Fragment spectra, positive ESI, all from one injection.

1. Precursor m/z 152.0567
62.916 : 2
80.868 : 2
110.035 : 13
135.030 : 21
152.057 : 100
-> Composition C5H6N5O+; not identified further. (p = 1.00). RT = 1.9 min.
Peak assignments: 110.035 C4H4N3O+ (CH2N2 lost); 135.030 C5H3N4O+ (NH3 lost); 152.057 precursor

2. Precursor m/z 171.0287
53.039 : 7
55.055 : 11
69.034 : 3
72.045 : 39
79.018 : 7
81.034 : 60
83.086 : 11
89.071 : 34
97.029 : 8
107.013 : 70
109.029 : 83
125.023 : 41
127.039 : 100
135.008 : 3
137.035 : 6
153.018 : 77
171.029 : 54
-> [M+H]+, C7H6O5, O=C(O)c1cc(O)c(O)c(O)c1, Gallic acid [level 2] No standard was run, so an isomer is possible. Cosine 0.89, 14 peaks. RT = 4.3 min.
Peak assignments: 53.039 C4H5+ (C3H2O5 lost); 69.034 C4H5O+ (C3H2O4 lost); 81.034 C5H5O+ (C2H2O4 lost); 97.029 C5H5O2+ (C2H2O3 lost); 109.029 C6H5O2+ (CH2O3 lost); 125.023 C6H5O3+ (CH2O2 lost); 127.039 C6H7O3+ (CO2 lost); 153.018 C7H5O4+ (H2O lost); 171.029 precursor

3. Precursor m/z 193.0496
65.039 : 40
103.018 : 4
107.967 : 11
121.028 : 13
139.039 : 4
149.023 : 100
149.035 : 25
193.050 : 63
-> Composition C10H9O4+; not identified further. (p = 1.00). RT = 12.4 min.
Ranked candidates: 3,6-dioxabicyclo[6.2.2]dodeca-1(10),8,11-triene-2,7-dione, O=C1OCCOC(=O)c2ccc1cc2 as [M+H]+ (30%); 4-[(2-hydroxyethoxy)carbonyl]benzoic acid, O=C(O)c1ccc(C(=O)OCCO)cc1 as [M+H-H2O]+ (30%); CC1OC(=O)c2cccc(c2)C(=O)O1 as [M+H]+ (5%); 3,6-dioxabicyclo[6.3.1]dodeca-1(12),8,10-triene-2,7-dione, O=C1OCCOC(=O)c2cccc1c2 as [M+H]+ (4%); other (31%)
Peak assignments: 65.039 C5H5+ (C5H4O4 lost); 121.028 C7H5O2+ (C3H4O2 lost); 139.039 C7H7O3+ (C3H2O lost); 149.023 C8H5O3+ (C2H4O lost); 193.050 precursor

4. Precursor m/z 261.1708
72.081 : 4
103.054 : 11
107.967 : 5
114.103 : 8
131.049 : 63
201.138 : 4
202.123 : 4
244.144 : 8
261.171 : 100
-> Ion C14H21N4O+, likely [M+H]+ of C14H20N4O; structure open. (p = 0.99). RT = 13.1 min.
Ranked candidates for C14H20N4O [M+H]+: N-[4-(diaminomethylideneamino)butyl]-3-phenylprop-2-enamide, N=C(N)NCCCCNC(=O)C=Cc1ccccc1 (in silico) (23%); other (77%)
Peak assignments: 72.081 C4H10N+ (C10H11N3O lost); 103.054 C8H7+ (C6H14N4O lost); 114.103 C5H12N3+ (C9H9NO lost); 131.049 C9H7O+ (C5H14N4 lost); 201.138 C13H17N2+ (CH4N2O lost); 202.123 C13H16NO+ (CH5N3 lost); 244.144 C14H18N3O+ (NH3 lost); 261.171 precursor

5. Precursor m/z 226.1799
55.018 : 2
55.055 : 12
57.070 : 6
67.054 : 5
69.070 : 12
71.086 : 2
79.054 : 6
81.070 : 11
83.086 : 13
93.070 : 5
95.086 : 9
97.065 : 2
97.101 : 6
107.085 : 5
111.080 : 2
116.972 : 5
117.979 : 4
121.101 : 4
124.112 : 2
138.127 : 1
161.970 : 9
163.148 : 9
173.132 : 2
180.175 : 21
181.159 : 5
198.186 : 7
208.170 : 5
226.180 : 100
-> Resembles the [M+H-H2O]+ spectrum of FA 13:1;O2 (m/z 227.1642); the precursor differs by +HN -O. Ion formula C13H24NO2+. Most simply O replaced by NH (such as acid to amide), position undetermined. The formula is firmer than the structure. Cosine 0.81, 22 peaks. RT = 16.7 min.
Peak assignments: 55.018 C3H3O+ (C10H21NO lost); 55.055 C4H7+ (C9H17NO2 lost); 57.070 C4H9+ (C9H15NO2 lost); 67.054 C5H7+ (C8H17NO2 lost); 69.070 C5H9+ (C8H15NO2 lost); 71.086 C5H11+ (C8H13NO2 lost); 79.054 C6H7+ (C7H17NO2 lost); 81.070 C6H9+ (C7H15NO2 lost); 83.086 C6H11+ (C7H13NO2 lost); 93.070 C7H9+ (C6H15NO2 lost); 95.086 C7H11+ (C6H13NO2 lost); 97.065 C6H9O+ (C7H15NO lost); 97.101 C7H13+ (C6H11NO2 lost); 107.085 C8H11+ (C5H13NO2 lost); 111.080 C7H11O+ (C6H13NO lost); 121.101 C9H13+ (C4H11NO2 lost); 124.112 C8H14N+ (C5H10O2 lost); 138.127 C9H16N+ (C4H8O2 lost); 163.148 C12H19+ (CH5NO2 lost); 180.175 C12H22N+ (CH2O2 lost); 181.159 C12H21O+ (CH3NO lost); 226.180 precursor

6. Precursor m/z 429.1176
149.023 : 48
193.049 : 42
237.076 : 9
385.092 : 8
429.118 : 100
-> Composition C22H21O9+; not identified further. (p = 0.98). RT = 16.7 min.
Peak assignments: 149.023 C8H5O3+; 193.049 C10H9O4+; 237.076 C12H13O5+ (C10H8O4 lost); 385.092 C20H17O8+ (C2H4O lost); 429.118 precursor

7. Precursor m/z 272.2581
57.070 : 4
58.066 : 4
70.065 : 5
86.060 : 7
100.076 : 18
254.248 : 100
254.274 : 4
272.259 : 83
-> Ion C16H34NO2+, likely [M+H]+ of C16H33NO2; structure open. (p = 0.80). RT = 17.2 min.
Ranked candidates for C16H33NO2 [M+H]+: CCCCCCCCCCCCN1CCOC(O)C1 (in silico) (11%); other (89%)
Peak assignments: 58.066 C3H8N+; 70.065 C4H8N+; 86.060 C4H8NO+ (C12H26O lost); 100.076 C5H10NO+ (C11H24O lost); 254.248 C16H32NO+ (H2O lost); 272.259 precursor

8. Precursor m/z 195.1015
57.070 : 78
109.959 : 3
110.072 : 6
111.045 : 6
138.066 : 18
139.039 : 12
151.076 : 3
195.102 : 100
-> Ion C11H15O3+, likely [M+H]+ of C11H14O3; structure open. (p = 0.97). RT = 17.3 min.
Peak assignments: 57.070 C4H9+ (C7H6O3 lost); 111.045 C6H7O2+ (C5H8O lost); 139.039 C7H7O3+ (C4H8 lost); 195.102 precursor

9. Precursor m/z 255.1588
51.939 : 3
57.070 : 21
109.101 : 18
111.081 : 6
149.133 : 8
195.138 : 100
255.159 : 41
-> Best ion formula, uncertain: C14H23O4+. (p = 0.83). RT = 17.4 min.
Peak assignments: 57.070 C4H9+ (C10H14O4 lost); 109.101 C8H13+ (C6H10O4 lost); 111.081 C7H11O+ (C7H12O3 lost); 149.133 C11H17+ (C3H6O4 lost); 195.138 C12H19O2+ (C2H4O2 lost); 255.159 precursor

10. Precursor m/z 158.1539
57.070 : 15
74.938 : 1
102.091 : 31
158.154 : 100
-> Ion C9H20NO+, likely [M+H]+ of C9H19NO; structure open. (p = 0.93). RT = 17.5 min.
Ranked candidates for C9H19NO [M+H]+: N,N-dibutylformamide, CCCCN(C=O)CCCC (35%); N-tert-butyl-2,2-dimethylpropanamide, CC(C)(C)NC(=O)C(C)(C)C (6%); other (59%)
Peak assignments: 57.070 C4H9+ (C5H11NO lost); 102.091 C5H12NO+ (C4H8 lost); 158.154 precursor

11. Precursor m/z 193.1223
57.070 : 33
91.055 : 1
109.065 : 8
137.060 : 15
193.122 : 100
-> Ion C12H17O2+, likely [M+H]+ of C12H16O2; structure open. (p = 0.97). RT = 17.7 min.
Ranked candidates for C12H16O2 [M+H]+: 3-tert-butyl-4-methoxybenzaldehyde, COc1ccc(C=O)cc1C(C)(C)C (10%); 5-tert-butyl-2-methoxybenzaldehyde, COc1ccc(C(C)(C)C)cc1C=O (5%); other (85%)
Peak assignments: 57.070 C4H9+ (C8H8O2 lost); 109.065 C7H9O+ (C5H8O lost); 137.060 C8H9O2+ (C4H8 lost); 193.122 precursor

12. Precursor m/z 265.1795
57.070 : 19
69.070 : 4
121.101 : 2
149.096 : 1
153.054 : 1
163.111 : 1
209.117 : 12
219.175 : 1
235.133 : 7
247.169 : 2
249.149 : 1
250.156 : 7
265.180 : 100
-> Composition C16H25O3+; not identified further. (p = 0.99). RT = 17.7 min.
Peak assignments: 57.070 C4H9+; 69.070 C5H9+ (C11H16O3 lost); 121.101 C9H13+ (C7H12O3 lost); 209.117 C12H17O3+ (C4H8 lost); 219.175 C15H23O+ (CH2O2 lost); 235.133 C14H19O3+ (C2H6 lost); 247.169 C16H23O2+ (H2O lost); 249.149 C15H21O3+ (CH4 lost); 250.156 C15H22O3+•; 265.180 precursor

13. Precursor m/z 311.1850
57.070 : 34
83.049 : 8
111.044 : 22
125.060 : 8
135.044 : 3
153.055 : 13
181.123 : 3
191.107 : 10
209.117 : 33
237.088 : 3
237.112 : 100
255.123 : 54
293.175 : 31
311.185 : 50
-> Composition C17H27O5+; not identified further. (p = 0.99). RT = 17.7 min.
Peak assignments: 57.070 C4H9+; 83.049 C5H7O+; 111.044 C6H7O2+; 125.060 C7H9O2+ (C10H18O3 lost); 153.055 C8H9O3+ (C9H18O2 lost); 191.107 C12H15O2+ (C5H12O3 lost); 209.117 C12H17O3+ (C5H10O2 lost); 237.112 C13H17O4+ (C4H10O lost); 255.123 C13H19O5+ (C4H8 lost); 293.175 C17H25O4+ (H2O lost); 311.185 precursor

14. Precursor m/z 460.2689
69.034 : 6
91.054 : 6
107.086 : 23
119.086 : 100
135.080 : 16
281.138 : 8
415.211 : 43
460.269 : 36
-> Level 4: C26H38NO6+. RT = 17.8 min.
Peak assignments: 69.034 C4H5O+; 91.054 C7H7+; 107.086 C8H11+; 119.086 C9H11+; 135.080 C9H11O+; 281.138 C15H21O5+ (C11H17NO lost); 415.211 C24H31O6+ (C2H7N lost); 460.269 precursor

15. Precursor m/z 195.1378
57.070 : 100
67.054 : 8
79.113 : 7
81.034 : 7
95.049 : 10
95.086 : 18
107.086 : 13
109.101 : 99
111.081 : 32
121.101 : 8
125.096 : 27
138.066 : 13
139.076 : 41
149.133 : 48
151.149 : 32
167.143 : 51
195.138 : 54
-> Composition C12H19O2+; not identified further. (p = 1.00). RT = 17.8 min.
Peak assignments: 57.070 C4H9+ (C8H10O2 lost); 67.054 C5H7+ (C7H12O2 lost); 81.034 C5H5O+ (C7H14O lost); 95.049 C6H7O+ (C6H12O lost); 95.086 C7H11+ (C5H8O2 lost); 107.086 C8H11+ (C4H8O2 lost); 109.101 C8H13+ (C4H6O2 lost); 111.081 C7H11O+ (C5H8O lost); 121.101 C9H13+ (C3H6O2 lost); 125.096 C8H13O+ (C4H6O lost); 139.076 C8H11O2+ (C4H8 lost); 149.133 C11H17+ (CH2O2 lost); 151.149 C11H19+ (CO2 lost); 167.143 C11H19O+ (CO lost); 195.138 precursor

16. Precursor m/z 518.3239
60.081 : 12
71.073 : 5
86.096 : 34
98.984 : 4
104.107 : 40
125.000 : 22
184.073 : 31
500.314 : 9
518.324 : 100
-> Level 3: LPC 18:3 | C26H48NO7P | [M+H]+. The chain is known only by its carbons and double bonds. RT = 18.1 min.
Peak assignments: 60.081 C3H10N+; 86.096 C5H12N+; 98.984 H4O4P+; 104.107 C5H14NO+; 125.000 C2H6O4P+; 184.073 C5H15NO4P+; 500.314 C26H47NO6P+ (H2O lost); 518.324 precursor

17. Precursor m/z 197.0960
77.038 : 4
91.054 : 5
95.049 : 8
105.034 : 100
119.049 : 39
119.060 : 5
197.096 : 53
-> Ion C14H13O+, likely [M+H]+ of C14H12O; structure open. Likely class: Benzene and substituted derivatives. (p = 0.96). RT = 18.4 min.
Ranked candidates for C14H12O [M+H]+: 4-Methylbenzophenone, Cc1ccc(C(=O)c2ccccc2)cc1 (49%); (3-methylphenyl)-phenylmethanone, Cc1cccc(C(=O)c2ccccc2)c1 (5%); (6-methylidenecyclohexa-2,4-dien-1-ylidene)-phenylmethanol, C=c1ccccc1=C(O)c1ccccc1 (3%); other (43%)
Peak assignments: 91.054 C7H7+ (C7H6O lost); 95.049 C6H7O+ (C8H6 lost); 105.034 C7H5O+ (C7H8 lost); 119.049 C8H7O+ (C6H6 lost); 197.096 precursor

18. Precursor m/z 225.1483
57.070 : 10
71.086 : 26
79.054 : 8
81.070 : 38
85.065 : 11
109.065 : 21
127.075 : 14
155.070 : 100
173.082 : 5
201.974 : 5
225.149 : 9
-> Composition C13H21O3+; not identified further. (p = 0.99). RT = 18.4 min.
Peak assignments: 57.070 C4H9+ (C9H12O3 lost); 71.086 C5H11+ (C8H10O3 lost); 79.054 C6H7+ (C7H14O3 lost); 81.070 C6H9+ (C7H12O3 lost); 85.065 C5H9O+ (C8H12O2 lost); 109.065 C7H9O+ (C6H12O2 lost); 127.075 C7H11O2+ (C6H10O lost); 155.070 C8H11O3+ (C5H10 lost); 225.149 precursor

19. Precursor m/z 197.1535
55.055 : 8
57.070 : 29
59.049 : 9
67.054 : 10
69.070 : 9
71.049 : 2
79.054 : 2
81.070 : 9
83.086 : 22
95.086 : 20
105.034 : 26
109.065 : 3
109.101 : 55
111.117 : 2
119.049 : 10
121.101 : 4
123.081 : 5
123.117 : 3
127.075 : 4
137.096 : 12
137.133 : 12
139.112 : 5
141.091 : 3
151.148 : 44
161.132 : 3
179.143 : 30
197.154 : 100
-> Ion C12H21O2+, likely [M+H]+ of C12H20O2; structure open. (p = 0.80). RT = 18.4 min.
Peak assignments: 55.055 C4H7+ (C8H14O2 lost); 57.070 C4H9+ (C8H12O2 lost); 59.049 C3H7O+ (C9H14O lost); 67.054 C5H7+ (C7H14O2 lost); 69.070 C5H9+ (C7H12O2 lost); 81.070 C6H9+ (C6H12O2 lost); 83.086 C6H11+ (C6H10O2 lost); 95.086 C7H11+ (C5H10O2 lost); 109.065 C7H9O+ (C5H12O lost); 109.101 C8H13+ (C4H8O2 lost); 121.101 C9H13+ (C3H8O2 lost); 123.081 C8H11O+ (C4H10O lost); 123.117 C9H15+ (C3H6O2 lost); 127.075 C7H11O2+ (C5H10 lost); 137.096 C9H13O+ (C3H8O lost); 137.133 C10H17+ (C2H4O2 lost); 139.112 C9H15O+ (C3H6O lost); 141.091 C8H13O2+ (C4H8 lost); 151.148 C11H19+ (CH2O2 lost); 161.132 C12H17+ (2 H2O lost); 179.143 C12H19O+ (H2O lost); 197.154 precursor

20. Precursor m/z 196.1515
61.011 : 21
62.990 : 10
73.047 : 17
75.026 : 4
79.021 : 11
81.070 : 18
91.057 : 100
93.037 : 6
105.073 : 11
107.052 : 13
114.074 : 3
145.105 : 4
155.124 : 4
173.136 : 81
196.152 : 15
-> Unknown. RT = 18.7 min

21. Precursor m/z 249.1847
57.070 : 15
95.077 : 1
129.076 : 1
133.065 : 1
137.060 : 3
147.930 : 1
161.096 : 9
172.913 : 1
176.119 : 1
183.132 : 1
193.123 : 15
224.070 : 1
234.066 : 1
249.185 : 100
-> Composition C16H25O2+; not identified further. (p = 0.99). RT = 18.7 min.
Peak assignments: 57.070 C4H9+ (C12H16O2 lost); 133.065 C9H9O+ (C7H16O lost); 137.060 C8H9O2+ (C8H16 lost); 161.096 C11H13O+ (C5H12O lost); 193.123 C12H17O2+ (C4H8 lost); 249.185 precursor

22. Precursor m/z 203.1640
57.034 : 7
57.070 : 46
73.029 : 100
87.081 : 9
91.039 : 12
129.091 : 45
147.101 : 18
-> Ion C11H23O3+, likely [M+H]+ of C11H22O3; structure open. (p = 0.96). RT = 18.7 min.
Ranked candidates for C11H22O3 [M+H]+: butyl 3-butoxypropanoate, CCCCOCCC(=O)OCCCC (7%); 2,3-dibutoxypropanal, CCCCOCC(C=O)OCCCC (4%); 1,1-dibutoxypropan-2-one, CCCCOC(OCCCC)C(C)=O (4%); 1,3-dibutoxypropan-2-one, CCCCOCC(=O)COCCCC (in silico) (4%); other (81%)
Peak assignments: 57.034 C3H5O+ (C8H18O2 lost); 57.070 C4H9+ (C7H14O3 lost); 73.029 C3H5O2+ (C8H18O lost); 87.081 C5H11O+ (C6H12O2 lost); 91.039 C3H7O3+ (C8H16 lost); 129.091 C7H13O2+ (C4H10O lost); 147.101 C7H15O3+ (C4H8 lost)

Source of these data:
Source: Camellia sinensis with Eurotium cristatum
Run details: setting: 30 C fermentation temperature; medium: 26% initial moisture; time: day 3
Study: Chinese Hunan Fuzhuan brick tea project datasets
Tags: dark tea, solid fermentation, Fuzhuan brick tea
